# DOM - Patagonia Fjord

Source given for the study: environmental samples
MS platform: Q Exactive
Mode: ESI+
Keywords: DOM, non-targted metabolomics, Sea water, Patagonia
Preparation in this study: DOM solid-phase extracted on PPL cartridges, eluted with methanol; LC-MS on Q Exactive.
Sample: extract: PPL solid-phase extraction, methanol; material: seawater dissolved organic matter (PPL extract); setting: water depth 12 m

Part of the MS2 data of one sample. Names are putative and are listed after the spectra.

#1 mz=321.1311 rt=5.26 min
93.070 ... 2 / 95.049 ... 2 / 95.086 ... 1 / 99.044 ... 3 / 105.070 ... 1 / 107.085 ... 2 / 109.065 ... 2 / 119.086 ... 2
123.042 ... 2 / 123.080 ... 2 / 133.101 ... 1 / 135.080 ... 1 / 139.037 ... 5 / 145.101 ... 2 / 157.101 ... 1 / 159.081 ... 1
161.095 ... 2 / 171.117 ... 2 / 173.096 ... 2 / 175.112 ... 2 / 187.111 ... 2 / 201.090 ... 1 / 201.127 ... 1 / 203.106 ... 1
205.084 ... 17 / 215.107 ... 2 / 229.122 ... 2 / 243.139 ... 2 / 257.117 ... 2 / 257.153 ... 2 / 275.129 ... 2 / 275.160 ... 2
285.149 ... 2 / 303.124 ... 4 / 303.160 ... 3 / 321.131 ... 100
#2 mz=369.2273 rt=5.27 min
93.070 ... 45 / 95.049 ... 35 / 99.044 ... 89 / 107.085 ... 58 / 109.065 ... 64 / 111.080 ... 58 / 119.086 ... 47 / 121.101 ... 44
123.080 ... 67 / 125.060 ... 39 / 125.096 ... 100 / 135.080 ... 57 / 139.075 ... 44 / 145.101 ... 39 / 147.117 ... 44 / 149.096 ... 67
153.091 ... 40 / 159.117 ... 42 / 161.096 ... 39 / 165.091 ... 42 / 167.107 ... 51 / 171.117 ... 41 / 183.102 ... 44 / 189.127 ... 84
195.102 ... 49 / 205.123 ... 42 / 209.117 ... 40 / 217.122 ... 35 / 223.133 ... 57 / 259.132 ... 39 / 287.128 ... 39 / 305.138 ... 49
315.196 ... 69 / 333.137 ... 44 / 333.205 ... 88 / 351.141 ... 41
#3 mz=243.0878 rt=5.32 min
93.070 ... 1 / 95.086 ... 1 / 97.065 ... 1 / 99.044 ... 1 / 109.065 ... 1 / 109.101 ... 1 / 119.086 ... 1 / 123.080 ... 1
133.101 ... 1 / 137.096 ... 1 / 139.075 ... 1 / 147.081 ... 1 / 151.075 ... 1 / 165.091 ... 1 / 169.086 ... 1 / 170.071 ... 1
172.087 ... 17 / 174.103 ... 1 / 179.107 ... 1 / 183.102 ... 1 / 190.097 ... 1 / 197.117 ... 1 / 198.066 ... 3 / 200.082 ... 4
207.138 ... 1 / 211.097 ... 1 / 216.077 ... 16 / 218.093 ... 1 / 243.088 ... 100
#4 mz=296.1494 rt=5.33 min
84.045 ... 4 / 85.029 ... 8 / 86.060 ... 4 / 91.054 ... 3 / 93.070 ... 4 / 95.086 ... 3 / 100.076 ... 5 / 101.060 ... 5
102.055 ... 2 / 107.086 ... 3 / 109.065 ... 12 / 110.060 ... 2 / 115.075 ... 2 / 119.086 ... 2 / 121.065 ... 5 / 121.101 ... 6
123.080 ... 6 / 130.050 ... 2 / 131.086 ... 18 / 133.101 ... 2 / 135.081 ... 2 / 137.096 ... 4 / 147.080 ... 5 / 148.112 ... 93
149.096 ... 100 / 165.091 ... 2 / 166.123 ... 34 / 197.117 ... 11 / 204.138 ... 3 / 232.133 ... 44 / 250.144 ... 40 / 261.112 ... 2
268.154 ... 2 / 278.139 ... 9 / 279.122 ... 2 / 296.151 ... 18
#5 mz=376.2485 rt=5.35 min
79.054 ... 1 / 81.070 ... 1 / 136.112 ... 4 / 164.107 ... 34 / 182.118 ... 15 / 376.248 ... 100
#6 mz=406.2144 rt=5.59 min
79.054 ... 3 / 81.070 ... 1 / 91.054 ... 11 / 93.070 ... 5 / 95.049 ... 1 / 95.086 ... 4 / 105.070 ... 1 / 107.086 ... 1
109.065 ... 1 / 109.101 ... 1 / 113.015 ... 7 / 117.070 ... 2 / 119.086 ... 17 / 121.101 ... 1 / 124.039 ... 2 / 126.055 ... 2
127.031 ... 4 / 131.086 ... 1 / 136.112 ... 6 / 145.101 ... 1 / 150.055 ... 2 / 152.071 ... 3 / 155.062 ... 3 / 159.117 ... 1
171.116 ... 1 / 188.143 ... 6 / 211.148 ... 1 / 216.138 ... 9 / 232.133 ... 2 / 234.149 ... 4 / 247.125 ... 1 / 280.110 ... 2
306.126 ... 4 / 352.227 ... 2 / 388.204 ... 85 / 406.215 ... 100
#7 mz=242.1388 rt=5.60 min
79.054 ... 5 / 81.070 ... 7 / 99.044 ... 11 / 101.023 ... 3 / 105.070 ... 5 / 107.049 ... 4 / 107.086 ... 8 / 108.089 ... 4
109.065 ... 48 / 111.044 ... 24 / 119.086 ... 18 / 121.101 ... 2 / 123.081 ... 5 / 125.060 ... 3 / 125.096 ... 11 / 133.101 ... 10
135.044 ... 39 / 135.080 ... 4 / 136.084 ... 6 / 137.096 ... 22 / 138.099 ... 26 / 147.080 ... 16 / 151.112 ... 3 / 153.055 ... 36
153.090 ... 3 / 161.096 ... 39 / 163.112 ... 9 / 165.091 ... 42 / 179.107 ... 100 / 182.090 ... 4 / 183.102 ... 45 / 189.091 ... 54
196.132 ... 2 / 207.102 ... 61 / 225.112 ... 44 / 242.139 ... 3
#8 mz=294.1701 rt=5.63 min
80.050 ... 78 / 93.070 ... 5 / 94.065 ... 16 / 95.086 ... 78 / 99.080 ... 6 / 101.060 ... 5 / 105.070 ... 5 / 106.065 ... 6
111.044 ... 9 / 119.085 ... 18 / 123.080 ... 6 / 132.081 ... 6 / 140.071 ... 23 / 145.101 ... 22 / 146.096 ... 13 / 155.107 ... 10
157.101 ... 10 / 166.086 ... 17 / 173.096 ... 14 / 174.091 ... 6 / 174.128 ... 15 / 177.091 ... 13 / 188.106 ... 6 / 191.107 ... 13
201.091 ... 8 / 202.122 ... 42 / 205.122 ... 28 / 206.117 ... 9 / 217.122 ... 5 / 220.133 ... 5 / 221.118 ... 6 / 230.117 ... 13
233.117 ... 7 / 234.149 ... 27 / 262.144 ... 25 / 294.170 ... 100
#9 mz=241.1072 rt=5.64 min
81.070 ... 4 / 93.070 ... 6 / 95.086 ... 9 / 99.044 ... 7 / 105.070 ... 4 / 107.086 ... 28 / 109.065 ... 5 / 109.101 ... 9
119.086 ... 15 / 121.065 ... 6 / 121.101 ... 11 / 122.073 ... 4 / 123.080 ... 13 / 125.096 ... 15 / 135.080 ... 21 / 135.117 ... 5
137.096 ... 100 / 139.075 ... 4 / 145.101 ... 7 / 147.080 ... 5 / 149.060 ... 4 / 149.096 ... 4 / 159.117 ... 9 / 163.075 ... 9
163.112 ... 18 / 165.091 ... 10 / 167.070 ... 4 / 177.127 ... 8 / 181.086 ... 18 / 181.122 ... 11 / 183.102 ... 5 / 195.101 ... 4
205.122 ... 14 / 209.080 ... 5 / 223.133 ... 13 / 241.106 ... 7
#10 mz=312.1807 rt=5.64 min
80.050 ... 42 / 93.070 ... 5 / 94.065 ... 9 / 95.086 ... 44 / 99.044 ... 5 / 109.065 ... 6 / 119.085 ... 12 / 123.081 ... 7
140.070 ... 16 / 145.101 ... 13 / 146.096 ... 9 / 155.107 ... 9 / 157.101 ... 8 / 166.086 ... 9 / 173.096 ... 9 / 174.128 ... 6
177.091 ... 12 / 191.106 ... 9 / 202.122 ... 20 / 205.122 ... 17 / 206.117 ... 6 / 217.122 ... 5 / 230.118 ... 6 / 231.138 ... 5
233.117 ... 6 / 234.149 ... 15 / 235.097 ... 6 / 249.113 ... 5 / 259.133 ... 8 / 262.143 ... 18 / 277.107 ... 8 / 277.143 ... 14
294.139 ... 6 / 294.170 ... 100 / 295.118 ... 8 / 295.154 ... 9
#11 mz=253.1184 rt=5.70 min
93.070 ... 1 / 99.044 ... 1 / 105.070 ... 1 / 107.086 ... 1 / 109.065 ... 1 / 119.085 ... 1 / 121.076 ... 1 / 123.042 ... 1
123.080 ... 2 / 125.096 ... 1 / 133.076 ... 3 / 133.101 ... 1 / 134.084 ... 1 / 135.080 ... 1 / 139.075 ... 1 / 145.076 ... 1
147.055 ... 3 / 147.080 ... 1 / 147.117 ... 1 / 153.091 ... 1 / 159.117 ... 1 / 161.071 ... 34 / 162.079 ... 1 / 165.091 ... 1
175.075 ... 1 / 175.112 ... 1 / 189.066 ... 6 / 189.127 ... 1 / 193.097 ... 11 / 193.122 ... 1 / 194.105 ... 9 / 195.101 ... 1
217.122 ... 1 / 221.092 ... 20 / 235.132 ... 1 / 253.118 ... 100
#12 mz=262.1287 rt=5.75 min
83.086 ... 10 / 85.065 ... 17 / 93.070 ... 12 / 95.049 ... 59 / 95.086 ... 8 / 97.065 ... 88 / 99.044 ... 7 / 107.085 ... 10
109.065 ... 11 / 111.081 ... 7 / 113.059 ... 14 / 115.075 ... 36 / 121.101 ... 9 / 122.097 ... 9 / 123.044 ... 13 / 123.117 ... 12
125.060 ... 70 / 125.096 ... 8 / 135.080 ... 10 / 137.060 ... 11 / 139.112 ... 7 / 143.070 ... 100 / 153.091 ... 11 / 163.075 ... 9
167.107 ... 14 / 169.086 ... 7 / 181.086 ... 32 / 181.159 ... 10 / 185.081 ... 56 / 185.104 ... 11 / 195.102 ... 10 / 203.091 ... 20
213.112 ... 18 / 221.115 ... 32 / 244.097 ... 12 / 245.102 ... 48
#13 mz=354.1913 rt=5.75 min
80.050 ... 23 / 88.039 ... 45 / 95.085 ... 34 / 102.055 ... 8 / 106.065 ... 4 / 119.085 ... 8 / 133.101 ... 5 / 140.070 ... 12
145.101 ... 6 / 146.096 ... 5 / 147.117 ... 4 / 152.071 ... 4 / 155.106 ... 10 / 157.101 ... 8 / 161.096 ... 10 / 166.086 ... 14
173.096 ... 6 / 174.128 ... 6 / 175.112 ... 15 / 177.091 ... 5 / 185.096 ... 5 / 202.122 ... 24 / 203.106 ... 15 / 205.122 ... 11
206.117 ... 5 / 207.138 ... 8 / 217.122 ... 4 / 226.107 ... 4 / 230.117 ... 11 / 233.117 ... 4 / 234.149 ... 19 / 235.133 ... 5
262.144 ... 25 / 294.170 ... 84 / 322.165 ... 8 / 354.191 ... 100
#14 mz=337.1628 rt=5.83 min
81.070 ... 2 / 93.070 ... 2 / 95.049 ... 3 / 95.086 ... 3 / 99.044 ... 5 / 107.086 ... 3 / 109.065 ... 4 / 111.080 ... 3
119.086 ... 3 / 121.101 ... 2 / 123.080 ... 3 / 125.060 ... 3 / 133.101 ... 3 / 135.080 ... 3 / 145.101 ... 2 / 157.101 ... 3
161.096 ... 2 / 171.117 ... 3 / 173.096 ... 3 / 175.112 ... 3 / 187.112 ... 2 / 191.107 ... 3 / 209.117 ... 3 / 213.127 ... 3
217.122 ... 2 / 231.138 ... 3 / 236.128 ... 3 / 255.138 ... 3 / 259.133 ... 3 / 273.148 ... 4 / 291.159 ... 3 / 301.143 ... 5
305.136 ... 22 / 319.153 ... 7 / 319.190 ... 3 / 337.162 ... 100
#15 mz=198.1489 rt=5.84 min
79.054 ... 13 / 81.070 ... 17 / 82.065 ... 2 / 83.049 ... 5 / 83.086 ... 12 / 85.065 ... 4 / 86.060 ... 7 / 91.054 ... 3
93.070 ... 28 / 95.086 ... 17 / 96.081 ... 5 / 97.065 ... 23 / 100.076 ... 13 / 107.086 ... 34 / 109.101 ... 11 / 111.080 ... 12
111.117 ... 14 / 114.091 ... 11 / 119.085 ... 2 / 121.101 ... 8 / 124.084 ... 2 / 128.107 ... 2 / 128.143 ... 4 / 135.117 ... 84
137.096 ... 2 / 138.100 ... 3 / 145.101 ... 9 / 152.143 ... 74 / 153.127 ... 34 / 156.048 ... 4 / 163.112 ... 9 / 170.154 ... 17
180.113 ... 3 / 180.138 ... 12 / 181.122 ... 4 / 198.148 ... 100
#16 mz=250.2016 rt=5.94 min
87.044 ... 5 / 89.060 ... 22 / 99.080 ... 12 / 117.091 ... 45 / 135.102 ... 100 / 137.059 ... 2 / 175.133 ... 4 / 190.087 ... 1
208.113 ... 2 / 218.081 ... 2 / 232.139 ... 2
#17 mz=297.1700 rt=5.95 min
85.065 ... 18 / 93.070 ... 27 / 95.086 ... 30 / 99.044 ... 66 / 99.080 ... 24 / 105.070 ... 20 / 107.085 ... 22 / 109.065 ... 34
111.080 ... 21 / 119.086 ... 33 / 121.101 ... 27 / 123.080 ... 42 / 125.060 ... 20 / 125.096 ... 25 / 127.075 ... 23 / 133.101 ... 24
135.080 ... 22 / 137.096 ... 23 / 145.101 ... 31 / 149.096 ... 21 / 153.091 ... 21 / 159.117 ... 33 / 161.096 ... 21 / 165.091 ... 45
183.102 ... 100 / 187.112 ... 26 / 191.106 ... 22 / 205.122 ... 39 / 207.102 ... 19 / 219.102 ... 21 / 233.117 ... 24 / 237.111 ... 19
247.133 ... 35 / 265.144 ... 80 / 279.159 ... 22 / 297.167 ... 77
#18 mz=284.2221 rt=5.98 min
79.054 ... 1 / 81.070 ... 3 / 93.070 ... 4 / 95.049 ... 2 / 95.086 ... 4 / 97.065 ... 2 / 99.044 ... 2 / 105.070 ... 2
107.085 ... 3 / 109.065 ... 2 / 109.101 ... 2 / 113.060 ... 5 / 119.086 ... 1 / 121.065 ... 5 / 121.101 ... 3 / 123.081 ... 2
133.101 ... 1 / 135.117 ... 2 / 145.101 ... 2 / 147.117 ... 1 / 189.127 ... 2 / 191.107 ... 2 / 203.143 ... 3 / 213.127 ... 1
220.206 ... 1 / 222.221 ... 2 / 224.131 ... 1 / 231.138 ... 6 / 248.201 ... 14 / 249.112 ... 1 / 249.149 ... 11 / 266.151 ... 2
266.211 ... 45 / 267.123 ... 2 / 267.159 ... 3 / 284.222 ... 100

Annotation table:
1 (321.1311): C15H22NaO6+; most likely C15H22O6 as [M+Na]+. No structure assigned.
Annotated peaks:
  93.070 C7H9+
  95.049 C6H7O+
  95.086 C7H11+
  99.044 C5H7O2+
  105.070 C8H9+
  107.085 C8H11+
  109.065 C7H9O+
  119.086 C9H11+
  123.042 C5H8NaO2+
  133.101 C10H13+
  135.080 C9H11O+
  139.037 C5H8NaO3+
  145.101 C11H13+
  157.101 C12H13+
  159.081 C11H11O+
  161.095 C11H13O+
  171.117 C13H15+
  173.096 C12H13O+
  175.112 C12H15O+
  187.111 C13H15O+
  201.090 C13H13O2+
  201.127 C14H17O+
  203.106 C13H15O2+
  205.084 C10H14NaO3+
  215.107 C14H15O2+
  229.122 C15H17O2+ loss of H5NaO4
  321.131 C15H22NaO6+ (precursor)
2 (369.2273): Ion formula C20H33O6+; adduct and structure open. Estimated probability 0.97.
Annotated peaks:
  93.070 C7H9+
  95.049 C6H7O+
  99.044 C5H7O2+
  107.085 C8H11+
  109.065 C7H9O+
  111.080 C7H11O+
  119.086 C9H11+
  125.060 C7H9O2+
  125.096 C8H13O+
  135.080 C9H11O+
  139.075 C8H11O2+
  145.101 C11H13+
  147.117 C11H15+
  149.096 C10H13O+
  153.091 C9H13O2+
  159.117 C12H15+
  161.096 C11H13O+
  165.091 C10H13O2+
  167.107 C10H15O2+
  171.117 C13H15+
  183.102 C10H15O3+
  189.127 C13H17O+
  195.102 C11H15O3+
  205.123 C13H17O2+
  209.117 C12H17O3+
  223.133 C13H19O3+
  315.196 C20H27O3+ loss of 3 H2O
3 (243.0878): Formula C12H10N4O2, ion [M+H]+. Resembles lumichrome (Cc1cc2nc3nc(O)nc(O)c3nc2cc1C) but not peak for peak; possibly an isomer. (Organoheterocyclic compounds > Pteridines and derivatives).
Annotated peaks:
  172.087 C10H10N3+ loss of C2HNO2
  198.066 C11H8N3O+ loss of CH3NO
  200.082 C11H10N3O+ loss of HNCO
  216.077 C11H10N3O2+ loss of HCN
  243.088 C12H11N4O2+ (precursor)
4 (296.1494): C15H22NO5+; most likely C15H21NO5 as [M+H]+. No structure assigned.
Annotated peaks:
  85.029 C4H5O2+
  100.076 C5H10NO+
  101.060 C5H9O2+
  109.065 C7H9O+
  121.065 C8H9O+
  131.086 C10H11+
  137.096 C9H13O+
  147.080 C10H11O+
  148.112 C10H14N+
  149.096 C10H13O+
  166.123 C10H16NO+
  197.117 C11H17O3+ loss of C4H5NO2
  232.133 C14H18NO2+ loss of CH2O2 + H2O
  250.144 C14H20NO3+ loss of CH2O2
  278.139 C15H20NO4+ loss of H2O
  296.151 C15H22NO5+ (precursor)
Chance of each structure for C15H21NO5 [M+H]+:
  0.10 CC(NC(CCC(=O)O)C(=O)O)=C1C(=O)CC2C1C2(C)C (in silico)
  0.90 something else
5 (376.2485): Ion formula C22H34NO4+; adduct and structure open.
Annotated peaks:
  136.112 C9H14N+
  164.107 C10H14NO+
  182.118 C10H16NO2+
  376.248 C22H34NO4+ (precursor)
6 (406.2144): C23H33ClNO3+; most likely C23H32ClNO3 as [M+H]+. No structure assigned.
Annotated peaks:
  91.054 C7H7+
  93.070 C7H9+
  95.086 C7H11+
  113.015 C6H6Cl+
  119.086 C9H11+
  127.031 C7H8Cl+
  136.112 C9H14N+
  155.062 C9H12Cl+
  188.143 C13H18N+
  216.138 C14H18NO+
  234.149 C14H20NO2+
  306.126 C17H21ClNO2+
  388.204 C23H31ClNO2+ loss of H2O
  406.215 C23H33ClNO3+ (precursor)
Chance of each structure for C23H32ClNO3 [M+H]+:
  0.19 halichlorine, CC1C=CC(O)C=C(Cl)CCOC(=O)C2=CCC3CCCC4(CCCC14)N3C2
  0.81 something else
7 (242.1388): Ion formula C12H20NO4+; adduct and structure open. Estimated probability 1.00.
Annotated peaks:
  79.054 C6H7+
  81.070 C6H9+
  99.044 C5H7O2+
  105.070 C8H9+
  107.049 C7H7O+
  107.086 C8H11+
  109.065 C7H9O+
  111.044 C6H7O2+
  119.086 C9H11+
  125.096 C8H13O+
  133.101 C10H13+
  137.096 C9H13O+
  147.080 C10H11O+ loss of C2H9NO3
  153.055 C8H9O3+ loss of C4H11NO
  161.096 C11H13O+ loss of CH7NO3
  163.112 C11H15O+ loss of CH5NO3
  165.091 C10H13O2+ loss of C2H7NO2
  179.107 C11H15O2+ loss of CH5NO2
  183.102 C10H15O3+ loss of C2H5NO
  189.091 C12H13O2+ loss of 2 H2O + NH3
  207.102 C12H15O3+ loss of H2O + NH3
  225.112 C12H17O4+ loss of NH3
  242.139 C12H20NO4+ (precursor)
8 (294.1701): Ion formula C16H24NO4+; adduct and structure open.
Annotated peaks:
  80.050 C5H6N+
  93.070 C7H9+
  94.065 C6H8N+
  95.086 C7H11+
  99.080 C6H11O+
  101.060 C5H9O2+
  105.070 C8H9+
  106.065 C7H8N+
  111.044 C6H7O2+
  119.085 C9H11+
  132.081 C9H10N+
  140.071 C7H10NO2+
  145.101 C11H13+
  146.096 C10H12N+
  155.107 C9H15O2+
  157.101 C12H13+
  166.086 C9H12NO2+
  173.096 C12H13O+
  174.091 C11H12NO+
  174.128 C12H16N+
  177.091 C11H13O2+
  191.107 C12H15O2+
  201.091 C13H13O2+ loss of C3H11NO2
  202.122 C13H16NO+ loss of C3H8O3
  205.122 C13H17O2+ loss of C3H7NO2
  206.117 C12H16NO2+ loss of C4H8O2
  217.122 C14H17O2+ loss of C2H7NO2
  220.133 C13H18NO2+ loss of C3H6O2
  221.118 C13H17O3+ loss of C3H7NO
  230.117 C14H16NO2+ loss of C2H8O2
  233.117 C14H17O3+ loss of C2H7NO
  234.149 C14H20NO2+ loss of C2H4O2
  262.144 C15H20NO3+ loss of CH4O
  294.170 C16H24NO4+ (precursor)
9 (241.1072): C12H17O5+; most likely C12H16O5 as [M+H]+. No structure assigned.
Annotated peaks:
  93.070 C7H9+
  95.086 C7H11+
  99.044 C5H7O2+
  105.070 C8H9+
  107.086 C8H11+
  109.065 C7H9O+
  109.101 C8H13+
  119.086 C9H11+
  121.065 C8H9O+
  125.096 C8H13O+
  135.080 C9H11O+
  135.117 C10H15+
  137.096 C9H13O+
  145.101 C11H13+ loss of CH4O5
  147.080 C10H11O+ loss of C2H6O4
  149.060 C9H9O2+ loss of C3H8O3
  149.096 C10H13O+ loss of C2H4O4
  163.075 C10H11O2+ loss of C2H6O3
  163.112 C11H15O+ loss of CH2O4
  165.091 C10H13O2+ loss of C2H4O3
  167.070 C9H11O3+ loss of C3H6O2
  181.086 C10H13O3+ loss of C2H4O2
  183.102 C10H15O3+ loss of C2H2O2
  241.106 C12H17O5+ (precursor)
10 (312.1807): Ion formula C16H26NO5+; adduct and structure open. Another ion of the same compound would help confirm this.
Annotated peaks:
  80.050 C5H6N+
  93.070 C7H9+
  94.065 C6H8N+
  95.086 C7H11+
  99.044 C5H7O2+
  109.065 C7H9O+
  119.085 C9H11+
  140.070 C7H10NO2+
  145.101 C11H13+
  146.096 C10H12N+
  155.107 C9H15O2+
  157.101 C12H13+
  166.086 C9H12NO2+
  174.128 C12H16N+
  177.091 C11H13O2+
  191.106 C12H15O2+
  202.122 C13H16NO+
  205.122 C13H17O2+
  206.117 C12H16NO2+
  217.122 C14H17O2+ loss of C2H9NO3
  230.118 C14H16NO2+ loss of C2H10O3
  231.138 C15H19O2+ loss of CH7NO3
  233.117 C14H17O3+ loss of C2H9NO2
  234.149 C14H20NO2+ loss of C2H6O3
  235.097 C13H15O4+ loss of C3H11NO
  249.113 C14H17O4+ loss of C2H9NO
  259.133 C16H19O3+ loss of 2 H2O + NH3
  262.143 C15H20NO3+ loss of CH6O2
  277.143 C16H21O4+ loss of H2O + NH3
  294.170 C16H24NO4+ loss of H2O
  295.154 C16H23O5+ loss of NH3
11 (253.1184): C12H17N2O4+; most likely C12H16N2O4 as [M+H]+. No structure assigned.
Annotated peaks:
  133.076 C8H9N2+
  147.055 C8H7N2O+
  161.071 C9H9N2O+ loss of C3H8O3
  189.066 C10H9N2O2+ loss of C2H8O2
  193.097 C10H13N2O2+ loss of C2H4O2
  194.105 C10H14N2O2+•
  221.092 C11H13N2O3+ loss of CH4O
  253.118 C12H17N2O4+ (precursor)
Chance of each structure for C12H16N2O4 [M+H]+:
  0.11 methyl 3-[5-(3-methoxy-3-oxopropyl)pyrazin-2-yl]propanoate, COC(=O)CCc1cnc(CCC(=O)OC)cn1
  0.89 something else
12 (262.1287): Ion formula C11H20NO6+; adduct and structure open.
Annotated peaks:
  83.086 C6H11+
  85.065 C5H9O+
  93.070 C7H9+
  95.049 C6H7O+
  95.086 C7H11+
  97.065 C6H9O+
  99.044 C5H7O2+
  107.085 C8H11+
  109.065 C7H9O+
  111.081 C7H11O+
  113.059 C6H9O2+
  115.075 C6H11O2+
  123.044 C7H7O2+
  123.117 C9H15+
  125.060 C7H9O2+
  125.096 C8H13O+
  135.080 C9H11O+
  137.060 C8H9O2+
  139.112 C9H15O+
  143.070 C7H11O3+
  153.091 C9H13O2+
  163.075 C10H11O2+ loss of CH9NO4
  167.107 C10H15O2+ loss of CH5NO4
  169.086 C9H13O3+ loss of C2H7NO3
  181.086 C10H13O3+ loss of CH7NO3
  185.081 C9H13O4+ loss of C2H7NO2
  203.091 C9H15O5+ loss of C2H5NO
  245.102 C11H17O6+ loss of NH3
13 (354.1913): C18H28NO6+; most likely C18H27NO6 as [M+H]+. No structure assigned.
Annotated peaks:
  80.050 C5H6N+
  88.039 C3H6NO2+
  95.085 C7H11+
  102.055 C4H8NO2+
  106.065 C7H8N+
  119.085 C9H11+
  133.101 C10H13+
  140.070 C7H10NO2+
  145.101 C11H13+
  146.096 C10H12N+
  147.117 C11H15+
  152.071 C8H10NO2+
  155.106 C9H15O2+
  157.101 C12H13+
  161.096 C11H13O+
  166.086 C9H12NO2+
  173.096 C12H13O+
  174.128 C12H16N+
  175.112 C12H15O+
  177.091 C11H13O2+
  185.096 C13H13O+
  202.122 C13H16NO+
  203.106 C13H15O2+
  205.122 C13H17O2+
  206.117 C12H16NO2+
  207.138 C13H19O2+
  217.122 C14H17O2+
  226.107 C11H16NO4+
  233.117 C14H17O3+
  234.149 C14H20NO2+
  235.133 C14H19O3+
  262.144 C15H20NO3+ loss of C3H8O3
  294.170 C16H24NO4+ loss of C2H4O2
  322.165 C17H24NO5+ loss of CH4O
  354.191 C18H28NO6+ (precursor)
Chance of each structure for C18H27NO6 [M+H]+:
  0.14 COC(=O)CC1C(C(C)=CC=CC(C)C(=O)OC)CNC1C(=O)OC (in silico)
  0.86 something else
14 (337.1628): C16H26NaO6+; most likely C16H26O6 as [M+Na]+. No structure assigned.
Annotated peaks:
  81.070 C6H9+
  93.070 C7H9+
  95.049 C6H7O+
  95.086 C7H11+
  99.044 C5H7O2+
  107.086 C8H11+
  109.065 C7H9O+
  111.080 C7H11O+
  119.086 C9H11+
  125.060 C7H9O2+
  133.101 C10H13+
  135.080 C9H11O+
  145.101 C11H13+
  157.101 C12H13+
  161.096 C11H13O+
  171.117 C13H15+
  173.096 C12H13O+
  175.112 C12H15O+
  187.112 C13H15O+
  191.107 C12H15O2+
  209.117 C12H17O3+
  213.127 C15H17O+
  217.122 C14H17O2+
  231.138 C15H19O2+
  259.133 C16H19O3+ loss of H7NaO3
  305.136 C15H22NaO5+ loss of CH4O
  337.162 C16H26NaO6+ (precursor)
15 (198.1489): Ion formula C11H20NO2+; adduct and structure open.
Annotated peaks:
  79.054 C6H7+
  81.070 C6H9+
  83.049 C5H7O+
  83.086 C6H11+
  85.065 C5H9O+
  86.060 C4H8NO+
  93.070 C7H9+
  95.086 C7H11+
  96.081 C6H10N+
  97.065 C6H9O+
  100.076 C5H10NO+ loss of C6H10O
  107.086 C8H11+ loss of C3H9NO2
  109.101 C8H13+ loss of C3H7NO2
  111.080 C7H11O+ loss of C4H9NO
  111.117 C8H15+ loss of C3H5NO2
  114.091 C6H12NO+ loss of C5H8O
  128.143 C8H18N+ loss of C3H2O2
  135.117 C10H15+ loss of CH5NO2
  145.101 C11H13+ loss of 2 H2O + NH3
  152.143 C10H18N+ loss of CH2O2
  153.127 C10H17O+ loss of CH3NO
  163.112 C11H15O+ loss of H2O + NH3
  170.154 C10H20NO+ loss of CO
  180.138 C11H18NO+ loss of H2O
  181.122 C11H17O2+ loss of NH3
  198.148 C11H20NO2+ (precursor)
16 (250.2016): Ion formula probably C12H28NO4+.
Annotated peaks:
  87.044 C4H7O2+
  89.060 C4H9O2+
  99.080 C6H11O+
  117.091 C6H13O2+
  135.102 C6H15O3+
  175.133 C9H19O3+ loss of C3H9NO
17 (297.1700): No confident match or formula.
18 (284.2221): C16H30NO3+; most likely C16H29NO3 as [M+H]+. No structure assigned. Estimated probability 0.81.
Annotated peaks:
  81.070 C6H9+
  93.070 C7H9+
  95.086 C7H11+
  99.044 C5H7O2+
  107.085 C8H11+
  109.101 C8H13+
  113.060 C6H9O2+
  121.065 C8H9O+
  135.117 C10H15+
  145.101 C11H13+
  203.143 C14H19O+ loss of C2H11NO2
  222.221 C15H28N+ loss of CH2O3
  248.201 C16H26NO+ loss of 2 H2O
  266.211 C16H28NO2+ loss of H2O
  284.222 C16H30NO3+ (precursor)
